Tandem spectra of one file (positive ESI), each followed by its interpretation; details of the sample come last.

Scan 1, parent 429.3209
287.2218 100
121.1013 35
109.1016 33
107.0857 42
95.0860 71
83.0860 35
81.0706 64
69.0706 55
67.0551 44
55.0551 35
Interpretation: Formula C24H44O6 ([M+H]+), rings plus double bonds: 3. No structure assigned. Energy setting: 27.5.
Peak assignments: 287.2218 = C16H31O4+ | 121.1013 = C9H13+ | 109.1016 = C8H13+ | 107.0857 = C8H11+ | 95.0860 = C7H11+ | 83.0860 = C6H11+ | 81.0706 = C6H9+ | 69.0706 = C5H9+ | 67.0551 = C5H7+ | 55.0551 = C4H7+

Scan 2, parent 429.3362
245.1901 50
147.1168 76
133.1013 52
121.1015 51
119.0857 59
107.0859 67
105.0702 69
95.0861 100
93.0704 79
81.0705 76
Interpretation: The ion is C28H45O3+. Estimated probability 1.00. Energy setting: 27.5.
Peak assignments: 245.1901 = C17H25O+ | 147.1168 = C11H15+ | 133.1013 = C10H13+ | 121.1015 = C9H13+ | 119.0857 = C9H11+ | 107.0859 = C8H11+ | 105.0702 = C8H9+ | 95.0861 = C7H11+ | 93.0704 = C7H9+ | 81.0705 = C6H9+

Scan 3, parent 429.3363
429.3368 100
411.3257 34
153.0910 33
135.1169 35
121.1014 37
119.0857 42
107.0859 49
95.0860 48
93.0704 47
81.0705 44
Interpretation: Tentative: Ergosterol peroxide (C28H44O3, [M+H]+), CC(C)C(C)C=CC(C)C1CCC2C1(C)CCC1C23C=CC2(CC(O)CCC12C)OO3, or a close isomer. Energy setting: 27.5.
Peak assignments: 429.3368 = C28H45O3+ precursor | 135.1169 = C10H15+ | 121.1014 = C9H13+ | 119.0857 = C9H11+ | 107.0859 = C8H11+ | 95.0860 = C7H11+ | 93.0704 = C7H9+ | 81.0705 = C6H9+

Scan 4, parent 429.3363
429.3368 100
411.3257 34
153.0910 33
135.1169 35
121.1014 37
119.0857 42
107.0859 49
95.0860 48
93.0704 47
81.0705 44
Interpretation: Formula C28H44O3, ion [M+H]+. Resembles Ergosterol peroxide (CC(C)C(C)C=CC(C)C1CCC2C1(C)CCC1C23C=CC2(CC(O)CCC12C)OO3) but not peak for peak; possibly an isomer. Energy setting: 27.5.
Peak assignments: 429.3368 = C28H45O3+ precursor | 135.1169 = C10H15+ | 121.1014 = C9H13+ | 119.0857 = C9H11+ | 107.0859 = C8H11+ | 95.0860 = C7H11+ | 93.0704 = C7H9+ | 81.0705 = C6H9+

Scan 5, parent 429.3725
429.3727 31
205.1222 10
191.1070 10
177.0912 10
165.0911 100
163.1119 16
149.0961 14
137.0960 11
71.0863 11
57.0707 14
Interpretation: The ion is C29H49O2+. Estimated probability 0.98. Energy setting: 27.5.
Peak assignments: 429.3727 = C29H49O2+ precursor | 205.1222 = C13H17O2+ | 191.1070 = C12H15O2+ | 177.0912 = C11H13O2+ | 165.0911 = C10H13O2+ | 163.1119 = C11H15O+ | 149.0961 = C10H13O+ | 137.0960 = C9H13O+ | 71.0863 = C5H11+ | 57.0707 = C4H9+
Candidates for C29H48O2 [M+H]+, with the chance of each: Cc1c(C)c2c(c(C)c1O)CCC(C)(C=CCC(C)CCCC(C)CCCC(C)C)O2: 0.26 | something else: 0.74

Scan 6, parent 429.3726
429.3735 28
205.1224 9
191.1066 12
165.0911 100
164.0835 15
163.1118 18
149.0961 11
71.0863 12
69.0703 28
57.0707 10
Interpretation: The ion is C29H49O2+. Estimated probability 0.98. Energy setting: 27.5.
Peak assignments: 429.3735 = C29H49O2+ precursor | 205.1224 = C13H17O2+ | 191.1066 = C12H15O2+ | 165.0911 = C10H13O2+ | 164.0835 = C10H12O2+• | 163.1118 = C11H15O+ | 149.0961 = C10H13O+ | 71.0863 = C5H11+ | 69.0703 = C5H9+ | 57.0707 = C4H9+
Candidates for C29H48O2 [M+H]+, with the chance of each: Cc1c(C)c2c(c(C)c1O)CCC(C)(C=CCC(C)CCCC(C)CCCC(C)C)O2: 0.26 | something else: 0.74

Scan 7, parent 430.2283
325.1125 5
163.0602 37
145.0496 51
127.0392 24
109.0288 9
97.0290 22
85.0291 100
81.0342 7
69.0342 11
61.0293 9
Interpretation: Likely formula C17H32O11 ([M+NH4]+, ion C17H36NO11+). Estimated probability 0.91. Energy setting: 27.5.
Peak assignments: 163.0602 = C6H11O5+ | 145.0496 = C6H9O4+ | 127.0392 = C6H7O3+ | 109.0288 = C6H5O2+ | 97.0290 = C5H5O2+ | 85.0291 = C4H5O2+ | 81.0342 = C5H5O+ | 69.0342 = C4H5O+ | 61.0293 = C2H5O2+
Candidates for C17H32O11 [M+NH4]+, with the chance of each: CCCCCOC1OC(CO)C(OC2OC(CO)C(O)C(O)C2O)C(O)C1O: 0.06 | CCCC(C)OC1OC(COC2OC(CO)C(O)C(O)C2O)C(O)C(O)C1O: 0.04 | Isopentyl gentiobioside, CC(C)CCOC1OC(COC2OC(CO)C(O)C(O)C2O)C(O)C(O)C1O: 0.03 | something else: 0.87

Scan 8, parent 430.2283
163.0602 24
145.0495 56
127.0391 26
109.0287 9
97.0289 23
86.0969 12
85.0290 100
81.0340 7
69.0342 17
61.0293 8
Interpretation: Likely formula C17H32O11 ([M+NH4]+, ion C17H36NO11+). Likely class: Fatty Acyls. Estimated probability 0.91. Energy setting: 27.5.
Peak assignments: 163.0602 = C6H11O5+ | 145.0495 = C6H9O4+ | 127.0391 = C6H7O3+ | 109.0287 = C6H5O2+ | 97.0289 = C5H5O2+ | 85.0290 = C4H5O2+ | 81.0340 = C5H5O+ | 69.0342 = C4H5O+ | 61.0293 = C2H5O2+
Candidates for C17H32O11 [M+NH4]+, with the chance of each: CCCCCOC1OC(CO)C(OC2OC(CO)C(O)C(O)C2O)C(O)C1O: 0.06 | CCCC(C)OC1OC(COC2OC(CO)C(O)C(O)C2O)C(O)C(O)C1O: 0.04 | Isopentyl gentiobioside, CC(C)CCOC1OC(COC2OC(CO)C(O)C(O)C2O)C(O)C(O)C1O: 0.03 | something else: 0.87

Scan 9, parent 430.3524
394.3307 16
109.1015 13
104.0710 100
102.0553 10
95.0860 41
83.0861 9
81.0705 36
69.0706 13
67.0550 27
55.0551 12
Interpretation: Likely formula C24H47NO5 ([M+H]+, ion C24H48NO5+). Estimated probability 0.96. Energy setting: 27.5.
Peak assignments: 394.3307 = C24H44NO3+ (2 H2O lost) | 109.1015 = C8H13+ | 104.0710 = C4H10NO2+ | 102.0553 = C4H8NO2+ | 95.0860 = C7H11+ | 83.0861 = C6H11+ | 81.0705 = C6H9+ | 69.0706 = C5H9+ | 67.0550 = C5H7+ | 55.0551 = C4H7+

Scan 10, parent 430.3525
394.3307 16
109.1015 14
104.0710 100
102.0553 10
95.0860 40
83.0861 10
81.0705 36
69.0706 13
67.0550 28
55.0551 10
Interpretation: Likely formula C24H47NO5 ([M+H]+, ion C24H48NO5+). Estimated probability 0.96. Energy setting: 27.5.
Peak assignments: 394.3307 = C24H44NO3+ (2 H2O lost) | 109.1015 = C8H13+ | 104.0710 = C4H10NO2+ | 102.0553 = C4H8NO2+ | 95.0860 = C7H11+ | 83.0861 = C6H11+ | 81.0705 = C6H9+ | 69.0706 = C5H9+ | 67.0550 = C5H7+ | 55.0551 = C4H7+

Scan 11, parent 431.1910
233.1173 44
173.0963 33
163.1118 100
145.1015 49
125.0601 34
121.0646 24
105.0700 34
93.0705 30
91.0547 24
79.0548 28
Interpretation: Likely formula C20H30O10 ([M+H]+, ion C20H31O10+). Estimated probability 0.83. Energy setting: 27.5.
Peak assignments: 233.1173 = C14H17O3+ | 173.0963 = C12H13O+ | 163.1118 = C11H15O+ | 145.1015 = C11H13+ | 125.0601 = C7H9O2+ | 121.0646 = C8H9O+ | 105.0700 = C8H9+ | 93.0705 = C7H9+ | 91.0547 = C7H7+ | 79.0548 = C6H7+
Candidates for C20H30O10 [M+H]+, with the chance of each: CC(C=CC(=O)O)=CC=CCC(OC1OC(CO)C(O)C(O)C1O)C(C)CC(=O)O: 0.44 | something else: 0.56

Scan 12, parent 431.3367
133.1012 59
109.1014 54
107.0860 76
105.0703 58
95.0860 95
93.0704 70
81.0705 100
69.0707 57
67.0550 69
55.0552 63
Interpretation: Best ion formula, uncertain: C24H47O6+. Estimated probability 0.70. Energy setting: 27.5.
Peak assignments: 133.1012 = C10H13+ | 109.1014 = C8H13+ | 107.0860 = C8H11+ | 105.0703 = C8H9+ | 95.0860 = C7H11+ | 93.0704 = C7H9+ | 81.0705 = C6H9+ | 69.0707 = C5H9+ | 67.0550 = C5H7+ | 55.0552 = C4H7+

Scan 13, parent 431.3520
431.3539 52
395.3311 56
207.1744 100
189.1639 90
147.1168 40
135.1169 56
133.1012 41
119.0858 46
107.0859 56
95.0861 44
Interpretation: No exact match. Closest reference: Protopanaxatriol, CC(C)=CCCC(C)(O)C1CCC2(C)C1C(O)CC1C3(C)CCC(O)C(C)(C)C3C(O)CC12C ([M+H-H2O]+ 459.3833), shifted by -28.0313 (-C2H4). (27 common, 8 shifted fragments) Ion formula C28H47O3+. The formula is firmer than the structure. Energy setting: 27.5.
Peak assignments: 431.3539 = C28H47O3+ precursor | 395.3311 = C28H43O+ (2 H2O lost) | 207.1744 = C14H23O+ | 189.1639 = C14H21+ | 147.1168 = C11H15+ | 135.1169 = C10H15+ | 133.1012 = C10H13+ | 119.0858 = C9H11+ | 107.0859 = C8H11+ | 95.0861 = C7H11+

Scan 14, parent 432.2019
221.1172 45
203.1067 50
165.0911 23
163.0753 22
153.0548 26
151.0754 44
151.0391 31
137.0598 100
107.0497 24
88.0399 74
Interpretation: Best ion formula, uncertain: C23H30NO7+. Estimated probability 0.82. Energy setting: 27.5.
Peak assignments: 221.1172 = C13H17O3+ | 203.1067 = C13H15O2+ | 165.0911 = C10H13O2+ | 163.0753 = C10H11O2+ | 153.0548 = C8H9O3+ | 151.0754 = C9H11O2+ | 151.0391 = C8H7O3+ | 137.0598 = C8H9O2+ | 107.0497 = C7H7O+ | 88.0399 = C3H6NO2+

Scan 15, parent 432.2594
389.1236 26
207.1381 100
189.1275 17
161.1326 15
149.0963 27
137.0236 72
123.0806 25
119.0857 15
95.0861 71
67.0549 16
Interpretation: Likely formula C21H34O8 ([M+NH4]+, ion C21H38NO8+). Estimated probability 0.91. Energy setting: 27.5.
Peak assignments: 207.1381 = C13H19O2+ | 189.1275 = C13H17O+ | 161.1326 = C12H17+ | 149.0963 = C10H13O+ | 137.0236 = C7H5O3+ | 123.0806 = C8H11O+ | 119.0857 = C9H11+ | 95.0861 = C7H11+ | 67.0549 = C5H7+

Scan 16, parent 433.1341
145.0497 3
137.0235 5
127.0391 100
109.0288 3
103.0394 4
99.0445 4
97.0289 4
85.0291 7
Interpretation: Likely formula C18H24O12 ([M+H]+, ion C18H25O12+). Likely class: Saccharolipids. Estimated probability 0.97. Energy setting: 27.5.
Peak assignments: 137.0235 = C7H5O3+ | 127.0391 = C6H7O3+ | 103.0394 = C4H7O3+ | 99.0445 = C5H7O2+ | 85.0291 = C4H5O2+
Candidates for C18H24O12 [M+H]+, with the chance of each: Licoagroside B, Cc1occc(=O)c1OC1OC(COC(=O)CC(C)(O)CC(=O)O)C(O)C(O)C1O: 0.30 | something else: 0.70

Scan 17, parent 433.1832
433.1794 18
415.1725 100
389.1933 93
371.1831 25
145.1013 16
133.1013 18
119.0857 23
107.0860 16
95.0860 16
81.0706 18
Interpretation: The ion is C21H30NaO8+. Estimated probability 0.91. Energy setting: 27.5.
Peak assignments: 433.1794 = C21H30NaO8+ precursor | 415.1725 = C21H28NaO7+ (H2O lost) | 389.1933 = C20H30NaO6+ (CO2 lost) | 371.1831 = C20H28NaO5+ (CH2O3 lost) | 145.1013 = C11H13+ | 133.1013 = C10H13+ | 119.0857 = C9H11+ | 107.0860 = C8H11+ | 95.0860 = C7H11+ | 81.0706 = C6H9+

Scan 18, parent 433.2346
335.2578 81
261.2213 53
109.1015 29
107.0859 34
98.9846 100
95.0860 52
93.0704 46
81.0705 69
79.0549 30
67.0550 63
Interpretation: Likely formula C21H37O7P ([M+H]+, ion C21H38O7P+). Likely class: Glycerophospholipids. Estimated probability 0.92. Energy setting: 27.5.
Peak assignments: 335.2578 = C21H35O3+ (H3PO4 lost) | 261.2213 = C18H29O+ | 109.1015 = C8H13+ | 107.0859 = C8H11+ | 98.9846 = H4O4P+ | 95.0860 = C7H11+ | 93.0704 = C7H9+ | 81.0705 = C6H9+ | 79.0549 = C6H7+ | 67.0550 = C5H7+

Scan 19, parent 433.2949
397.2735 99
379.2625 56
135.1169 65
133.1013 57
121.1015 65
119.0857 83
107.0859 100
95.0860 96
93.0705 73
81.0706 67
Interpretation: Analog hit: Deoxycholic acid | CC(CCC(=O)O)C1CCC2C3CCC4CC(O)CCC4(C)C3CC(O)C12C | [M+H-H2O]+ | delta +58.0055 | +C2H2O2. 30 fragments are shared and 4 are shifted. Ion formula C26H41O5+. The scaffold is a hypothesis. Energy setting: 27.5.
Peak assignments: 397.2735 = C26H37O3+ (2 H2O lost) | 379.2625 = C26H35O2+ (3 H2O lost) | 135.1169 = C10H15+ | 133.1013 = C10H13+ | 121.1015 = C9H13+ | 119.0857 = C9H11+ | 107.0859 = C8H11+ | 95.0860 = C7H11+ | 93.0705 = C7H9+ | 81.0706 = C6H9+

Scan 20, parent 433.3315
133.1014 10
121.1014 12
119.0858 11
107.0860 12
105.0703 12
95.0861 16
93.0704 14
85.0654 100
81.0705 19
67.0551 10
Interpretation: The ion is C27H45O4+. Estimated probability 0.99. Energy setting: 27.5.
Peak assignments: 133.1014 = C10H13+ | 121.1014 = C9H13+ | 119.0858 = C9H11+ | 107.0860 = C8H11+ | 105.0703 = C8H9+ | 95.0861 = C7H11+ | 93.0704 = C7H9+ | 85.0654 = C5H9O+ | 81.0705 = C6H9+ | 67.0551 = C5H7+

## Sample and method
Organism listed for the study: Callistemon rigidus
Acquired on: Q Exactive
Study: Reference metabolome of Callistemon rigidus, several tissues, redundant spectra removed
